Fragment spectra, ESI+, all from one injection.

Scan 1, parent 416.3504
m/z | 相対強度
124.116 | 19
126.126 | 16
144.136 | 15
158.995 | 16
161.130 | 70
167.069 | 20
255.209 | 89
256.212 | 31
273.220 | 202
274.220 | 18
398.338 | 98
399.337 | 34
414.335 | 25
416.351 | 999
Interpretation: Level 3: C27H45NO2 | [M+H]+ | Tomatidine or isomer | CC1CCC2(NC1)OC1CC3C4CCC5CC(O)CCC5(C)C4CCC3(C)C1C2C. Class: Lipids and lipid-like molecules > Steroids and steroid derivatives. Elutes at 192 s.
Annotated peaks: m/z 161.130 C12H17+; m/z 255.209 C19H27+; m/z 273.220 C19H29O+; m/z 398.338 C27H44NO+ loss of H2O; m/z 416.351 precursor

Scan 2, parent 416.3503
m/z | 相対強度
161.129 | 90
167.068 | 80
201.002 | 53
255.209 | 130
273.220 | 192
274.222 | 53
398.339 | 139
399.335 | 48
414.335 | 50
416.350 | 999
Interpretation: The ion is C27H46NO2+. Likely class: Steroids and steroid derivatives. May be an in-source fragment. (p = 1.00). Elutes at 194 s.
Annotated peaks: m/z 255.209 C19H27+; m/z 273.220 C19H29O+; m/z 398.339 C27H44NO+ loss of H2O; m/z 416.350 precursor

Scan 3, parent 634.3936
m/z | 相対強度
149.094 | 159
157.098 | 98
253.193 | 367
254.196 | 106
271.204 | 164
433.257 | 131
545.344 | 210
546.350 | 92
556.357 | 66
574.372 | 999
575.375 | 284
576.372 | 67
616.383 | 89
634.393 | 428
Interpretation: Likely formula C35H55NO9 ([M+H]+, ion C35H56NO9+). Likely class: Steroids and steroid derivatives. (p = 0.96). Elutes at 201 s.
Annotated peaks: m/z 149.094 C10H13O+; m/z 253.193 C19H25+; m/z 271.204 C19H27O+; m/z 433.257 C25H37O6+; m/z 545.344 C32H49O7+ loss of C3H7NO2; m/z 556.357 C33H50NO6+ loss of C2H6O3; m/z 574.372 C33H52NO7+ loss of C2H4O2; m/z 616.383 C35H54NO8+ loss of H2O; m/z 634.393 precursor
Possible structures for C35H55NO9 [M+H]+ (probability): CC(=O)OC1CC(C)CNC12OC1CC3C4CC=C5CC(OC6OC(CO)C(O)C(O)C6O)CCC5(C)C4CCC3(C)C1C2C (in silico) 19%; other 81%

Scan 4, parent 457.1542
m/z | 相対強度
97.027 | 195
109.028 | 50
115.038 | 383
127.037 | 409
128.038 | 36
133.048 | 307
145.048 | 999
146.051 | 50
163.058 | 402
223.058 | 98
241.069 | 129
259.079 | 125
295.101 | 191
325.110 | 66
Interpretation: The ion is C17H29O14+. Likely class: Organooxygen compounds. (p = 0.97). Elutes at 205 s.
Annotated peaks: m/z 97.027 C5H5O2+; m/z 109.028 C6H5O2+; m/z 115.038 C5H7O3+; m/z 127.037 C6H7O3+; m/z 133.048 C5H9O4+; m/z 145.048 C6H9O4+; m/z 163.058 C6H11O5+; m/z 223.058 C11H11O5+; m/z 241.069 C11H13O6+; m/z 259.079 C11H15O7+; m/z 295.101 C11H19O9+; m/z 325.110 C12H21O10+

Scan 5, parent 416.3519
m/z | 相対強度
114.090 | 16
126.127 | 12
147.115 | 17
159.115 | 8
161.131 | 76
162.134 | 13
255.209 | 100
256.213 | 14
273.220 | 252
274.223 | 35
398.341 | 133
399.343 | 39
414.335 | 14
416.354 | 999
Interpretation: C27H45NO2, [M+H]+: Tomatidine or an isomer (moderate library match). C12CCC3CC(O)CCC3(C)C1CCC1(C)C2CC2OC3(CCC(C)CN3)C(C)C21. Belongs to Lipids and lipid-like molecules > Steroids and steroid derivatives. Elutes at 208 s.
Annotated peaks: m/z 114.090 C6H12NO+; m/z 126.127 C8H16N+; m/z 147.115 C11H15+; m/z 159.115 C12H15+; m/z 161.131 C12H17+; m/z 255.209 C19H27+; m/z 273.220 C19H29O+; m/z 398.341 C27H44NO+ loss of H2O

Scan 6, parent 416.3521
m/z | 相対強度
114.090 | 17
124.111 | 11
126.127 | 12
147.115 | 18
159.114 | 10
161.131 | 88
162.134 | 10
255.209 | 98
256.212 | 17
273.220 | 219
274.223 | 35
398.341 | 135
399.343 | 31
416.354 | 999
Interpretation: Neutral formula C27H45NO2 ([M+H]+); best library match Tomatidine, SMILES CC1CCC2(NC1)OC1CC3C4CCC5CC(O)CCC5(C)C4CCC3(C)C1C2C. Compound class: Lipids and lipid-like molecules / Steroids and steroid derivatives. Elutes at 209 s.
Annotated peaks: m/z 114.090 C6H12NO+; m/z 124.111 C8H14N+; m/z 126.127 C8H16N+; m/z 147.115 C11H15+; m/z 161.131 C12H17+; m/z 255.209 C19H27+; m/z 273.220 C19H29O+; m/z 398.341 C27H44NO+ loss of H2O

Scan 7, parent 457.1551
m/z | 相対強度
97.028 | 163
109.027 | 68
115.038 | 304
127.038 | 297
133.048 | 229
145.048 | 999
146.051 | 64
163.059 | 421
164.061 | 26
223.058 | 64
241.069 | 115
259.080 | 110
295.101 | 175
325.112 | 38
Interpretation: The ion is C17H29O14+. Likely class: Organooxygen compounds. (p = 0.97). Elutes at 209 s.
Annotated peaks: m/z 97.028 C5H5O2+; m/z 109.027 C6H5O2+; m/z 115.038 C5H7O3+; m/z 127.038 C6H7O3+; m/z 133.048 C5H9O4+; m/z 145.048 C6H9O4+; m/z 163.059 C6H11O5+; m/z 223.058 C11H11O5+; m/z 241.069 C11H13O6+; m/z 259.080 C11H15O7+; m/z 295.101 C11H19O9+

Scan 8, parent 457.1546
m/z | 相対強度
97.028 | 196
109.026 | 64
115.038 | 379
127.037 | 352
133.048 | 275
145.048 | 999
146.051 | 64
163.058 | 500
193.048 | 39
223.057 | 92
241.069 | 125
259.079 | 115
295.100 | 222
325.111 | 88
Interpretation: The ion is C17H29O14+. Likely class: Organooxygen compounds. (p = 0.97). Elutes at 210 s.
Annotated peaks: m/z 97.028 C5H5O2+; m/z 109.026 C6H5O2+; m/z 115.038 C5H7O3+; m/z 127.037 C6H7O3+; m/z 133.048 C5H9O4+; m/z 145.048 C6H9O4+; m/z 163.058 C6H11O5+; m/z 223.057 C11H11O5+; m/z 241.069 C11H13O6+; m/z 259.079 C11H15O7+; m/z 295.100 C11H19O9+; m/z 325.111 C12H21O10+

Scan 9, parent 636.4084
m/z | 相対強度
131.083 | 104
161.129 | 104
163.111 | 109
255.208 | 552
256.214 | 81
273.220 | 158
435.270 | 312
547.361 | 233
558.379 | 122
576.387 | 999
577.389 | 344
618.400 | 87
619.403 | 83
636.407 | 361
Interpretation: Likely formula C35H57NO9 ([M+H]+, ion C35H58NO9+). Likely class: Steroids and steroid derivatives. (p = 0.94). Elutes at 212 s.
Annotated peaks: m/z 131.083 C10H11+; m/z 163.111 C11H15O+; m/z 255.208 C19H27+; m/z 273.220 C19H29O+; m/z 435.270 C25H39O6+; m/z 576.387 C33H54NO7+ loss of C2H4O2; m/z 636.407 precursor
Possible structures for C35H57NO9 [M+H]+ (probability): CC(=O)OC1CC(C)CNC12OC1CC3C4CCC5CC(OC6OC(CO)C(O)C(O)C6O)CCC5(C)C4CCC3(C)C1C2C (in silico) 19%; other 81%

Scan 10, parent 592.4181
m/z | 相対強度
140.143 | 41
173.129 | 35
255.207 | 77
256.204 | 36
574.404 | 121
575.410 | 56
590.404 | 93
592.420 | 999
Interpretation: Ion formula probably C34H58NO7+. (p = 0.69). Elutes at 217 s.
Annotated peaks: m/z 140.143 C9H18N+; m/z 255.207 C19H27+; m/z 256.204 C18H26N+; m/z 574.404 C34H56NO6+ loss of H2O; m/z 592.420 precursor
Possible structures for C34H57NO7 [M+H]+ (probability): CC1CCC2(OC3CC4C5CCC6CC(OC7OC(CO)C(O)C(O)C7O)CCC6(C)C5CCC4(C)C3C2C)N(C)C1 (in silico) 12%; other 88%

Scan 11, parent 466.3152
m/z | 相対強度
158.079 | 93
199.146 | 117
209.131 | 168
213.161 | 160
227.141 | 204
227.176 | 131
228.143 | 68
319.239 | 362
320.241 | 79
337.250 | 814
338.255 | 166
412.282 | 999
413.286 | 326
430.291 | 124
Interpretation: Tentative: glycocholic acid (C26H43NO6, [M+H]+), CC(CCC(=O)NCC(=O)O)C1CCC2C3C(O)CC4CC(O)CCC4(C)C3CC(O)C12C, or a close isomer. The spectrum does not separate it from glycohyocholic acid (CC(CCC(=O)NCC(=O)O)C1CCC2C3C(O)C(O)C4CC(O)CCC4(C)C3CCC12C). Compound class: Lipids and lipid-like molecules > Steroids and steroid derivatives. Elutes at 250 s.
Annotated peaks: m/z 158.079 C7H12NO3+; m/z 199.146 C15H19+; m/z 209.131 C16H17+; m/z 213.161 C16H21+; m/z 227.141 C16H19O+; m/z 227.176 C17H23+; m/z 319.239 C24H31+; m/z 337.250 C24H33O+; m/z 412.282 C26H38NO3+ loss of 3 H2O; m/z 430.291 C26H40NO4+ loss of 2 H2O

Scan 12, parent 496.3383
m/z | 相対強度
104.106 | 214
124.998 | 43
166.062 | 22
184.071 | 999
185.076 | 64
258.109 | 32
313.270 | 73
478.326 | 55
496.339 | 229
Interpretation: [M+H]+ of LPC 16:0, C24H50NO7P (rule-based lipid annotation). The spectrum gives chain length, not branching or attachment site. Elutes at 348 s.
Annotated peaks: m/z 104.106 C5H14NO+; m/z 124.998 C2H6O4P+; m/z 184.071 C5H15NO4P+; m/z 313.270 C19H37O3+; m/z 478.326 C24H49NO6P+ loss of H2O; m/z 496.339 precursor

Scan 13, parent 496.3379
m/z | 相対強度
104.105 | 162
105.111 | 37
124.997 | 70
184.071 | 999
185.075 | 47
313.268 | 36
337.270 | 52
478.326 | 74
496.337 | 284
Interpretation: Lipid: LPC 16:0 (C24H50NO7P, [M+H]+). Elutes at 350 s.
Annotated peaks: m/z 104.105 C5H14NO+; m/z 124.997 C2H6O4P+; m/z 184.071 C5H15NO4P+; m/z 337.270 C21H37O3+; m/z 478.326 C24H49NO6P+ loss of H2O; m/z 496.337 precursor

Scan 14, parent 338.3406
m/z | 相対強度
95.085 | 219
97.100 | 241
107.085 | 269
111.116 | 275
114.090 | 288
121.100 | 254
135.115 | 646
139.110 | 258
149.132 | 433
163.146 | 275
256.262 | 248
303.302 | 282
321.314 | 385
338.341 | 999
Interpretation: Tentative: FA 22:1 amide (C22H43NO, [M+H]+). The chain is known only by its carbons and double bonds. Belongs to fatty acid amide. Elutes at 516 s.
Annotated peaks: m/z 95.085 C7H11+; m/z 97.100 C7H13+; m/z 107.085 C8H11+; m/z 111.116 C8H15+; m/z 114.090 C6H12NO+; m/z 121.100 C9H13+; m/z 135.115 C10H15+; m/z 139.110 C9H15O+; m/z 149.132 C11H17+; m/z 163.146 C12H19+; m/z 303.302 C22H39+ loss of H2O + NH3; m/z 321.314 C22H41O+ loss of NH3; m/z 338.341 precursor

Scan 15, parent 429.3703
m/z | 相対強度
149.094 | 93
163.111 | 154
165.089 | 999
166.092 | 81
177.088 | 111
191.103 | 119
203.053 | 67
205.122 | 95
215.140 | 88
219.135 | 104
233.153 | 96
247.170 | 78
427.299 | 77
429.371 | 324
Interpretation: The ion is C29H49O2+. Likely class: Prenol lipids. (p = 0.98). Elutes at 553 s.
Annotated peaks: m/z 149.094 C10H13O+; m/z 163.111 C11H15O+; m/z 165.089 C10H13O2+; m/z 177.088 C11H13O2+; m/z 205.122 C13H17O2+; m/z 215.140 C15H19O+; m/z 219.135 C14H19O2+; m/z 233.153 C15H21O2+; m/z 429.371 precursor
Possible structures for C29H48O2 [M+H]+ (probability): Cc1c(C)c2c(c(C)c1O)CCC(C)(C=CCC(C)CCCC(C)CCCC(C)C)O2 26%; other 74%

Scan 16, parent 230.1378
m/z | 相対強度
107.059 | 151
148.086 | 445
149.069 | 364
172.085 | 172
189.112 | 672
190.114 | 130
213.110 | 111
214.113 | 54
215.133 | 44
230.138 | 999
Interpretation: The ion is C12H16N5+. Likely class: Diazines. (p = 1.00). Elutes at 727 s.
Annotated peaks: m/z 107.059 C6H7N2+; m/z 148.086 C8H10N3+ loss of C4H6N2; m/z 172.085 C10H10N3+ loss of C2H6N2; m/z 189.112 C10H13N4+ loss of C2H3N; m/z 213.110 C12H13N4+ loss of NH3; m/z 230.138 precursor

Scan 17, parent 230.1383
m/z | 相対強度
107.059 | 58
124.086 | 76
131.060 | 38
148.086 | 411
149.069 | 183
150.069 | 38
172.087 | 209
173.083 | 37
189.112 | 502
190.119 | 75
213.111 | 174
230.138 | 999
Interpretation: The ion is C12H16N5+. Likely class: Diazines. (p = 1.00). Elutes at 730 s.
Annotated peaks: m/z 107.059 C6H7N2+; m/z 124.086 C6H10N3+; m/z 131.060 C8H7N2+ loss of C4H9N3; m/z 148.086 C8H10N3+ loss of C4H6N2; m/z 172.087 C10H10N3+ loss of C2H6N2; m/z 189.112 C10H13N4+ loss of C2H3N; m/z 213.111 C12H13N4+ loss of NH3; m/z 230.138 precursor

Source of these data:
Species: Solanum lycopersicum
Mass spectrometer: maXis
Study design: Untargeted LC-MS/MS metabolomics of dissected aerial tissues (leaf, stem, flower, fruit, petiole) of tomato, pepper and Bluewitch nightshade plants, to map metabolite distribution across plant parts for 3D imaging. Tissue types are compared within each species.
Material: stem
Method: maXis QTOF, C18, positive mode
Data set: 3D Nightshade MaXis
